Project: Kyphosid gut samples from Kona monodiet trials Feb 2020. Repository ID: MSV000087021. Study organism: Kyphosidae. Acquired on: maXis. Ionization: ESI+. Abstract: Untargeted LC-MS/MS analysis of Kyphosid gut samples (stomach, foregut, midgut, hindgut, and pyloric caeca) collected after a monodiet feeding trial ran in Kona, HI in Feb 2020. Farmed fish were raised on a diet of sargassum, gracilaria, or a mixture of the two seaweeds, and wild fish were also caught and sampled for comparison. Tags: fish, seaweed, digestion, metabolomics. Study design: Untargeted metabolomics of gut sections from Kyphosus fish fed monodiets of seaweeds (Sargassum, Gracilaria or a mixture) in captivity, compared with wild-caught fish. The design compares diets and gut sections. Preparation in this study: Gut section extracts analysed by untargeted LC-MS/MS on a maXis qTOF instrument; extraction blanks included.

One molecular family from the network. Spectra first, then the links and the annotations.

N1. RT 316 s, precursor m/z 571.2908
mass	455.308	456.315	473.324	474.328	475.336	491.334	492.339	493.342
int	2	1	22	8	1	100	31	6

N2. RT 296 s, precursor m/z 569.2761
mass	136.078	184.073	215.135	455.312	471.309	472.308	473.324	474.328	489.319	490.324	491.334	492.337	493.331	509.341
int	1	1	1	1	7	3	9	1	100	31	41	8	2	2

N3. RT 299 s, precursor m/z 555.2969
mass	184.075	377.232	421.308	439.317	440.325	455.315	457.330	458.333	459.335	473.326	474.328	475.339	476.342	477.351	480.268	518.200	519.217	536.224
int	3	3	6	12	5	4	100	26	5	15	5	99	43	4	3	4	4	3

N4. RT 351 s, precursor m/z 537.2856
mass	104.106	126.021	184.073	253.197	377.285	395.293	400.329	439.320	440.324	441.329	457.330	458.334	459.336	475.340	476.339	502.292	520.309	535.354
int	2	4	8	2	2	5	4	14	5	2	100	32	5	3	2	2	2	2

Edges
N2 = N3 +O -H2 (13.979)
N1 = N2 +H2 (2.015)
N2 = N4 +O2 (31.991)

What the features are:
N3: [M+Na]+ of C27H48O8S; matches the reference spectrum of CC(CCCC(C)(O)COS(=O)(=O)O)C1CCC2C3C(O)CC4CC(O)CCC4(C)C3CC(O)C12C. Regioisomers cannot be ruled out by MS2.
N2: Ion C27H46NaO9S+, likely [M+Na]+ of C27H46O9S; structure open.
N1: Ion C27H48NaO9S+, likely [M+Na]+ of C27H48O9S; structure open. Likely class: Steroids and steroid derivatives.
N4: Ion C27H46NaO7S+, likely [M+Na]+ of C27H46O7S; structure open.
